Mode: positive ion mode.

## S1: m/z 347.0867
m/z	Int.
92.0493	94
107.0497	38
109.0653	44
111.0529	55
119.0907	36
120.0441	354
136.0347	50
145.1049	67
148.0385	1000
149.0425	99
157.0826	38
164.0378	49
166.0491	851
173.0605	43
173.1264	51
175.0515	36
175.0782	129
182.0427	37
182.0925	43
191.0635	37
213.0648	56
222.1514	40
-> Likely formula C16H14N2O7 ([M+H]+, ion C16H15N2O7+). Elutes at 227 s.
Assigned peaks: 213.0648 = C12H9N2O2+; 173.0605 = C11H9O2+; 166.0491 = C8H8NO3+; 148.0385 = C8H6NO2+; 120.0441 = C7H6NO+; 109.0653 = C7H9O+; 92.0493 = C6H6N+

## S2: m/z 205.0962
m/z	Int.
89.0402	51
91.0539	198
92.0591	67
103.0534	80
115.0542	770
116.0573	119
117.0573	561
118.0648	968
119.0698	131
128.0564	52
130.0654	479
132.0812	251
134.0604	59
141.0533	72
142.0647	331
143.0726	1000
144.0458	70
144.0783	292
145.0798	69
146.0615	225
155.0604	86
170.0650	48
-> Likely formula C11H12N2O2 ([M+H]+, ion C11H13N2O2+). Likely class: Indoles and derivatives. Elutes at 156 s.
Assigned peaks: 155.0604 = C10H7N2+ loss of CH6O2; 142.0647 = C10H8N+ loss of CH5NO2; 134.0604 = C8H8NO+ loss of C3H5NO; 132.0812 = C9H10N+ loss of C2H3NO2; 130.0654 = C9H8N+ loss of C2H5NO2; 118.0648 = C8H8N+ loss of C3H5NO2; 115.0542 = C9H7+ loss of C2H6N2O2; 103.0534 = C8H7+; 91.0539 = C7H7+
Ranked candidates for C11H12N2O2 [M+H]+: Tryptophan, NC(Cc1c[nH]c2ccccc12)C(=O)O 16%; other 84%

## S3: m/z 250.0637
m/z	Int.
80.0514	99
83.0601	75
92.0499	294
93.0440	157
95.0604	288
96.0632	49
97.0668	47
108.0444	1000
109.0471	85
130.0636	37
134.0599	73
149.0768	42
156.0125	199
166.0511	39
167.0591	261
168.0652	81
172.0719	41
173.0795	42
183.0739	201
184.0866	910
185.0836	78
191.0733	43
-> Formula C11H11N3O2S, ion [M+H]+. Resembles Sulfapyridine (Nc1ccc(S(=O)(=O)Nc2ccccn2)cc1) but not peak for peak; possibly an isomer. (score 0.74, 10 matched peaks). Elutes at 174 s.
Assigned peaks: 184.0866 = C11H10N3+ loss of H2O2S; 167.0591 = C11H7N2+ loss of H5NO2S; 108.0444 = C6H6NO+; 95.0604 = C5H7N2+; 93.0440 = C5H5N2+; 92.0499 = C6H6N+

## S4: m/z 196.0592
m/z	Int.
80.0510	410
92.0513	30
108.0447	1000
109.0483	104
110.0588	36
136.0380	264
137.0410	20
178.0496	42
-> Composition C9H10NO4+; not identified further. Elutes at 181 s.
Assigned peaks: 178.0496 = C9H8NO3+ loss of H2O; 136.0380 = C7H6NO2+ loss of C2H4O2; 108.0447 = C6H6NO+ loss of C3H4O3

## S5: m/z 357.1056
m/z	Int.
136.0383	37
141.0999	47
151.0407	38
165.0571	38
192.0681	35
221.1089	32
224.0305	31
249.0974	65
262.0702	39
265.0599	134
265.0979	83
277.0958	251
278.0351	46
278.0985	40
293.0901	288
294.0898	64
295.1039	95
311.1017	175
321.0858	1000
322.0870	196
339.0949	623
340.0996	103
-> Likely formula C18H16N2O6 ([M+H]+, ion C18H17N2O6+). Elutes at 198 s.
Assigned peaks: 339.0949 = C18H15N2O5+ loss of H2O; 321.0858 = C18H13N2O4+ loss of 2 H2O; 311.1017 = C17H15N2O4+ loss of CH2O2; 293.0901 = C17H13N2O3+ loss of CH2O2 + H2O; 277.0958 = C17H13N2O2+ loss of CH4O4; 265.0979 = C16H13N2O2+ loss of C2H4O4; 265.0599 = C15H9N2O3+ loss of C3H8O3
Ranked candidates for C18H16N2O6 [M+H]+: minocromil, CCCc1c2nc(C(=O)O)cc(NC)c2cc2c(=O)cc(C(=O)O)oc12 6%; CC1(C)C=Cc2cc(-c3c(C(=O)O)c(N)[nH]c(=O)c3C(=O)O)ccc2O1 3%; CCCCc1cc2c(=O)cc(C(=O)O)[nH]c2c2c(=O)cc(C(=O)O)[nH]c12 3%; other 88%

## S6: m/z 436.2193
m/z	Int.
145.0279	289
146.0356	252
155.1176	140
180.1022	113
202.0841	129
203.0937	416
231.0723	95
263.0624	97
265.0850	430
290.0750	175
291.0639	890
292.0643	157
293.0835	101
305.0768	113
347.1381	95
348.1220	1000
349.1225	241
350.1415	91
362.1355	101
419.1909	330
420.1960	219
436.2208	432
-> Likely formula C25H29N3O4 ([M+H]+, ion C25H30N3O4+). Elutes at 208 s.
Assigned peaks: 436.2208 = C25H30N3O4+ (precursor); 419.1909 = C25H27N2O4+ loss of NH3; 362.1355 = C22H20NO4+ loss of C3H10N2; 348.1220 = C21H18NO4+ loss of C4H12N2; 347.1381 = C21H19N2O3+ loss of C4H11NO; 305.0768 = C19H13O4+; 291.0639 = C18H11O4+; 265.0850 = C17H13O3+; 202.0841 = C12H12NO2+; 180.1022 = C10H14NO2+; 155.1176 = C8H15N2O+; 145.0279 = C9H5O2+
Ranked candidates for C25H29N3O4 [M+H]+: Cadabicine, O=C1C=Cc2ccc(O)c(c2)Oc2ccc(cc2)C=CC(=O)NCCCNCCCCN1 28%; O=C1C=Cc2ccc(cc2)Oc2cc(ccc2O)C=CC(=O)NCCCNCCCCN1 (in silico) 8%; other 64%

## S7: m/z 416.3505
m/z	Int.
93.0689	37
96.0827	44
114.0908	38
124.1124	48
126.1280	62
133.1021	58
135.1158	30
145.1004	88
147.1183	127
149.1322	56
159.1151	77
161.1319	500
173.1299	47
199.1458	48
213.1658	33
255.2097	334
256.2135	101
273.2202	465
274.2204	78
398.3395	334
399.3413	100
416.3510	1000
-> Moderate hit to Tomatidine, CC1CCC2(NC1)OC1CC3C4CCC5CC(O)CCC5(C)C4CCC3(C)C1C2C; C27H45NO2 as [M+H]+. The formula is firmer than the structure. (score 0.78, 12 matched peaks). Elutes at 325 s.
Assigned peaks: 416.3510 = C27H46NO2+ (precursor); 398.3395 = C27H44NO+ loss of H2O; 273.2202 = C19H29O+; 255.2097 = C19H27+; 161.1319 = C12H17+; 159.1151 = C12H15+; 145.1004 = C11H13+; 135.1158 = C10H15+; 126.1280 = C8H16N+; 124.1124 = C8H14N+; 114.0908 = C6H12NO+

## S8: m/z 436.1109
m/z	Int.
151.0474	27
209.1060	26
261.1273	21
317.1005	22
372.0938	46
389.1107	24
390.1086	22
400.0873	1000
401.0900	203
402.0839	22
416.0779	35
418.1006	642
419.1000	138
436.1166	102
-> C15H15FN9O6+ fits the precursor and fragments; [M+H]+ of C15H14FN9O6. Structure not assigned. Elutes at 239 s.
Assigned peaks: 418.1006 = C15H13FN9O5+ loss of H2O; 400.0873 = C15H11FN9O4+ loss of 2 H2O; 372.0938 = C14H11FN9O3+ loss of CH2O2 + H2O

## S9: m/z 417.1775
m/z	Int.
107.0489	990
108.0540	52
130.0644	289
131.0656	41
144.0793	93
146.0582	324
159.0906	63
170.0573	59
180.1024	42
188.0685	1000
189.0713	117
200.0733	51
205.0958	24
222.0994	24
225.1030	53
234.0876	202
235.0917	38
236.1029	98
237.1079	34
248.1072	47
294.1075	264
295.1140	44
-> Likely formula C25H24N2O4 ([M+H]+, ion C25H25N2O4+). Elutes at 253 s.
Assigned peaks: 248.1072 = C17H14NO+; 225.1030 = C14H13N2O+; 188.0685 = C11H10NO2+; 180.1024 = C10H14NO2+; 159.0906 = C10H11N2+; 146.0582 = C9H8NO+; 144.0793 = C10H10N+; 130.0644 = C9H8N+; 107.0489 = C7H7O+

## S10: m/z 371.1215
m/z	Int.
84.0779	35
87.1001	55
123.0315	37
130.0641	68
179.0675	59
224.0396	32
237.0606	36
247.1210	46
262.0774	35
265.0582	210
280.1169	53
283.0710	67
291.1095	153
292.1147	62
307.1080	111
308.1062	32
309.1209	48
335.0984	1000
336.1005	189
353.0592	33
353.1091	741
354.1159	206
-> Composition C19H19N2O6+; not identified further. Elutes at 213 s.
Assigned peaks: 353.1091 = C19H17N2O5+ loss of H2O; 335.0984 = C19H15N2O4+ loss of 2 H2O; 309.1209 = C18H17N2O3+ loss of CH2O3; 307.1080 = C18H15N2O3+ loss of CH2O2 + H2O; 283.0710 = C15H11N2O4+ loss of C4H8O2; 265.0582 = C15H9N2O3+; 247.1210 = C17H15N2+; 130.0641 = C9H8N+

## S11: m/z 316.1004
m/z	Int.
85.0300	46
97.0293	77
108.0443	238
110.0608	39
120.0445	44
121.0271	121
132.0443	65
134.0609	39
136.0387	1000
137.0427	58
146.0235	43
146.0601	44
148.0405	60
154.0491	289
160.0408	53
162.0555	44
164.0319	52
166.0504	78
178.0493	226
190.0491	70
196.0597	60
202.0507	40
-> Likely formula C13H17NO8 ([M+H]+, ion C13H18NO8+). Elutes at 61 s.
Assigned peaks: 196.0597 = C9H10NO4+; 190.0491 = C10H8NO3+; 178.0493 = C9H8NO3+; 166.0504 = C8H8NO3+; 162.0555 = C9H8NO2+; 154.0491 = C7H8NO3+; 146.0601 = C9H8NO+; 136.0387 = C7H6NO2+; 132.0443 = C8H6NO+; 121.0271 = C7H5O2+; 120.0445 = C7H6NO+; 108.0443 = C6H6NO+; 97.0293 = C5H5O2+
Ranked candidates for C13H17NO8 [M+H]+: O=C(O)c1cc(NC2OC(CO)C(O)C(O)C2O)ccc1O 18%; O=C(O)c1cccc(O)c1NC1OC(CO)C(O)C(O)C1O (in silico) 4%; other 78%

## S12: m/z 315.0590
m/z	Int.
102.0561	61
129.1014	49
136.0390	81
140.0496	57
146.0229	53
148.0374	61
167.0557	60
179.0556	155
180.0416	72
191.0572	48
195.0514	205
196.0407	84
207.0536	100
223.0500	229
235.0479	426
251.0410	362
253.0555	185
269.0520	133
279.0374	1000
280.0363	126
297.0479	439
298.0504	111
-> Likely formula C15H10N2O6 ([M+H]+, ion C15H11N2O6+). Elutes at 173 s.
Assigned peaks: 297.0479 = C15H9N2O5+ loss of H2O; 269.0520 = C14H9N2O4+ loss of CH2O2; 223.0500 = C13H7N2O2+ loss of C2H4O4; 207.0536 = C13H7N2O+; 148.0374 = C8H6NO2+; 140.0496 = C10H6N+; 136.0390 = C7H6NO2+

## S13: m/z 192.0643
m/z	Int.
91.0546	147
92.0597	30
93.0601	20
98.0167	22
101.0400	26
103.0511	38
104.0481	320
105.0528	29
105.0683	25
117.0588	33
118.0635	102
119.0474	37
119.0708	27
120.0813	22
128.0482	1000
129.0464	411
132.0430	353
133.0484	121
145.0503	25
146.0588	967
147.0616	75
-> Neutral formula C10H9NO3 ([M+H]+); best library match (2-oxo-2,3-dihydro-1H-indol-3-yl)acetic acid, SMILES O=C(O)CC1C(=O)Nc2ccccc21. The spectrum does not separate it from 2-oxo-1,2,3,4-tetrahydroquinoline-4-carboxylic acid (O=C1CC(C(=O)O)c2ccccc2N1). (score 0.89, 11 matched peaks). Elutes at 198 s.
Assigned peaks: 146.0588 = C9H8NO+ loss of CH2O2; 132.0430 = C8H6NO+ loss of C2H4O2; 128.0482 = C9H6N+ loss of CH2O2 + H2O; 119.0474 = C8H7O+ loss of C2H3NO2; 118.0635 = C8H8N+ loss of C2H2O3; 104.0481 = C7H6N+ loss of C3H4O3; 91.0546 = C7H7+

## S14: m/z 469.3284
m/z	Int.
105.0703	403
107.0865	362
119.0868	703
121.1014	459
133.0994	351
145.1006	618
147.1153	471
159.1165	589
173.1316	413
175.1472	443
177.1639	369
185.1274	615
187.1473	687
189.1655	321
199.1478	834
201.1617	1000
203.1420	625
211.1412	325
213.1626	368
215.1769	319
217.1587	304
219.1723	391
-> Composition C30H45O4+; not identified further. Likely class: Prenol lipids. Elutes at 307 s.
Assigned peaks: 219.1723 = C15H23O+; 217.1587 = C15H21O+; 215.1769 = C16H23+; 213.1626 = C16H21+; 203.1420 = C14H19O+; 201.1617 = C15H21+; 199.1478 = C15H19+; 187.1473 = C14H19+; 177.1639 = C13H21+; 175.1472 = C13H19+; 173.1316 = C13H17+; 159.1165 = C12H15+; 147.1153 = C11H15+; 145.1006 = C11H13+; 133.0994 = C10H13+; 121.1014 = C9H13+; 107.0865 = C8H11+; 105.0703 = C8H9+

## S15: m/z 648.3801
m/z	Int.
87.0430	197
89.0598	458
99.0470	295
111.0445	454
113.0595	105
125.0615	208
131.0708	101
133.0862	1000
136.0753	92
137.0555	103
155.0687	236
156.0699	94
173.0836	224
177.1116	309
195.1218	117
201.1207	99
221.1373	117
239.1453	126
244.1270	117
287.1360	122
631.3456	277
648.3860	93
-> Composition C28H58NO15+; not identified further. Elutes at 212 s.
Assigned peaks: 631.3456 = C28H55O15+ loss of NH3; 221.1373 = C10H21O5+; 195.1218 = C8H19O5+; 177.1116 = C8H17O4+; 155.0687 = C8H11O3+; 133.0862 = C6H13O3+; 131.0708 = C6H11O3+; 113.0595 = C6H9O2+; 111.0445 = C6H7O2+; 89.0598 = C4H9O2+; 87.0430 = C4H7O2+

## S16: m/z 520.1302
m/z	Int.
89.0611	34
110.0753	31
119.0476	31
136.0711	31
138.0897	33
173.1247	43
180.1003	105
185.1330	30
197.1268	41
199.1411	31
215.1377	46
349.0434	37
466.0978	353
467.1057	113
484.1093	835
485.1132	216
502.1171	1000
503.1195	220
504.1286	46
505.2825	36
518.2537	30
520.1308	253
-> Level 4: C23H16F2N9O4+. Elutes at 249 s.
Assigned peaks: 520.1308 = C23H16F2N9O4+ (precursor); 502.1171 = C23H14F2N9O3+ loss of H2O; 484.1093 = C23H12F2N9O2+ loss of 2 H2O; 466.0978 = C23H10F2N9O+ loss of 3 H2O

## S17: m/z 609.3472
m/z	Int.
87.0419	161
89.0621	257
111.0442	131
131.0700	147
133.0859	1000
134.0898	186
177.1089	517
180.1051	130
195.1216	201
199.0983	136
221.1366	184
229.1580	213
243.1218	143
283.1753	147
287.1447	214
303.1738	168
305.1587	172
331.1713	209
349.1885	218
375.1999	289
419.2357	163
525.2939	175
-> Unassigned. Elutes at 236 s.

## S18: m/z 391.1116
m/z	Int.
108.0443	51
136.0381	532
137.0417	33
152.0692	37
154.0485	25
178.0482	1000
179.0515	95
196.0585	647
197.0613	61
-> Composition C18H19N2O8+; not identified further. Likely class: Benzene and substituted derivatives. Elutes at 181 s.
Assigned peaks: 196.0585 = C9H10NO4+; 178.0482 = C9H8NO3+; 136.0381 = C7H6NO2+; 108.0443 = C6H6NO+

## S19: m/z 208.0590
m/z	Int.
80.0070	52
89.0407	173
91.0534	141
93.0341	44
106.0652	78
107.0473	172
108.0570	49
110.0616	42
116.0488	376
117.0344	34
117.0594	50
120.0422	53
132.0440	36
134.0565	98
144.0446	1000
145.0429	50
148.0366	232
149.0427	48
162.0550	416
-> Likely formula C10H9NO4 ([M+H]+, ion C10H10NO4+). Elutes at 132 s.
Assigned peaks: 162.0550 = C9H8NO2+ loss of CH2O2; 144.0446 = C9H6NO+ loss of CH2O2 + H2O; 116.0488 = C8H6N+ loss of C2H4O4; 107.0473 = C7H7O+; 106.0652 = C7H8N+; 93.0341 = C6H5O+; 91.0534 = C7H7+
Ranked candidates for C10H9NO4 [M+H]+: 2-(7-hydroxy-2-oxo-1,3-dihydroindol-3-yl)acetic acid, O=C(O)CC1C(=O)Nc2c(O)cccc21 14%; 2-(6-hydroxy-2-oxo-1,3-dihydroindol-3-yl)acetic acid, O=C(O)CC1C(=O)Nc2cc(O)ccc21 5%; 2-(5-hydroxy-2-oxo-1,3-dihydroindol-3-yl)acetic acid, O=C(O)CC1C(=O)Nc2ccc(O)cc21 (in silico) 3%; other 78%

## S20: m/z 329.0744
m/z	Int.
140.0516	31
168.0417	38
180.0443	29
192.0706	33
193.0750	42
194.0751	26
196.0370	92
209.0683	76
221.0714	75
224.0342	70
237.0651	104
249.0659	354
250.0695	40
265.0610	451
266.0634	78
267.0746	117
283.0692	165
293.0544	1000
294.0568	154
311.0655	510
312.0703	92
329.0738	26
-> Likely formula C16H12N2O6 ([M+H]+, ion C16H13N2O6+). Elutes at 163 s.
Assigned peaks: 329.0738 = C16H13N2O6+ (precursor); 311.0655 = C16H11N2O5+ loss of H2O; 293.0544 = C16H9N2O4+ loss of 2 H2O; 283.0692 = C15H11N2O4+ loss of CH2O2; 267.0746 = C15H11N2O3+ loss of CH2O3; 265.0610 = C15H9N2O3+ loss of CH2O2 + H2O; 249.0659 = C15H9N2O2+ loss of CH4O4; 237.0651 = C14H9N2O2+ loss of C2H4O4; 221.0714 = C14H9N2O+; 209.0683 = C13H9N2O+; 193.0750 = C13H9N2+
Ranked candidates for C16H12N2O6 [M+H]+: Actinocin, Cc1c2oc3c(C)ccc(C(=O)O)c3nc-2c(C(=O)O)c(N)c1=O 11%; other 89%

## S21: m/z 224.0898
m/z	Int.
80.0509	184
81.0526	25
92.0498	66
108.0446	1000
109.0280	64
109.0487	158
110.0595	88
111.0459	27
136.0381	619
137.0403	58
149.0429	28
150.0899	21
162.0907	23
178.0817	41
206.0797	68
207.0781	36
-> Likely formula C11H13NO4 ([M+H]+, ion C11H14NO4+). Elutes at 230 s.
Assigned peaks: 206.0797 = C11H12NO3+ loss of H2O; 136.0381 = C7H6NO2+ loss of C4H8O2; 110.0595 = C6H8NO+; 109.0280 = C6H5O2+; 108.0446 = C6H6NO+; 92.0498 = C6H6N+
Ranked candidates for C11H13NO4 [M+H]+: 5-(butanoylamino)-2-hydroxybenzoic acid, CCCC(=O)Nc1ccc(O)c(C(=O)O)c1 48%; 2-hydroxy-5-(2-methylpropanoylamino)benzoic acid, CC(C)C(=O)Nc1ccc(O)c(C(=O)O)c1 6%; other 46%

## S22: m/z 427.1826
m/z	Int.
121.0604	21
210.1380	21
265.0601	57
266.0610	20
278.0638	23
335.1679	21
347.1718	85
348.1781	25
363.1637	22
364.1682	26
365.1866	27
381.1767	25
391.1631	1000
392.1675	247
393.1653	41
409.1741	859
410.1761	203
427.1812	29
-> Likely formula C23H26N2O6 ([M+H]+, ion C23H27N2O6+). Elutes at 298 s.
Assigned peaks: 427.1812 = C23H27N2O6+ (precursor); 409.1741 = C23H25N2O5+ loss of H2O; 391.1631 = C23H23N2O4+ loss of 2 H2O; 265.0601 = C15H9N2O3+

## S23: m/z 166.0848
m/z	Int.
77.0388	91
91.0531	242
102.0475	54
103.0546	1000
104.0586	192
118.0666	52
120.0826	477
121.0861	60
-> Composition C9H12NO2+; not identified further. Elutes at 47 s.
Assigned peaks: 103.0546 = C8H7+ loss of CH5NO2; 91.0531 = C7H7+ loss of C2H5NO2; 77.0388 = C6H5+ loss of C3H7NO2

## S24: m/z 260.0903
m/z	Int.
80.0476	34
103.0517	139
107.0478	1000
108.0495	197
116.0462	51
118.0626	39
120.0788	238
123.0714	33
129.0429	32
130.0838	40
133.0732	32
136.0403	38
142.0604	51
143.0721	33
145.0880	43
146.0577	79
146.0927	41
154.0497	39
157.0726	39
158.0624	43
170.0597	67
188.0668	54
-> Likely formula C14H13NO4 ([M+H]+, ion C14H14NO4+). Elutes at 182 s.
Assigned peaks: 170.0597 = C11H8NO+ loss of C3H6O3; 120.0788 = C8H10N+; 107.0478 = C7H7O+
Ranked candidates for C14H13NO4 [M+H]+: O=C(O)c1ccc(O)c(NCc2ccccc2O)c1 11%; other 89%

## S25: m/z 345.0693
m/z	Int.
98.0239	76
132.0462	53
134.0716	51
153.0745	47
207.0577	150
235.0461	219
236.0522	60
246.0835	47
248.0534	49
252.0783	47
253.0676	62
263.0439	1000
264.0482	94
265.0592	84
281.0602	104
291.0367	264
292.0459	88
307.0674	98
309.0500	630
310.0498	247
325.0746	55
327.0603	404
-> Likely formula C16H12N2O7 ([M+H]+, ion C16H13N2O7+). Elutes at 162 s.
Assigned peaks: 327.0603 = C16H11N2O6+ loss of H2O; 309.0500 = C16H9N2O5+ loss of 2 H2O; 292.0459 = C13H10NO7+ loss of C3H3N; 265.0592 = C15H9N2O3+ loss of CH4O4; 248.0534 = C12H10NO5+ loss of C4H3NO2; 98.0239 = C4H4NO2+

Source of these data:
Organisms in the study include: Homo sapiens, Bacteria
Mass spectrometer: Orbitrap Fusion
Preparation in this study: Fecal samples; TMT MS3 quantitative proteomics on Orbitrap Fusion; metabolomics by LC-MS/MS on Bruker Maxis qTOF.
Data set: UC Severity Multiomics MSV000082094
Tags: Ulcerative Colitis, Metaproteomics, Quantitative Proteomics
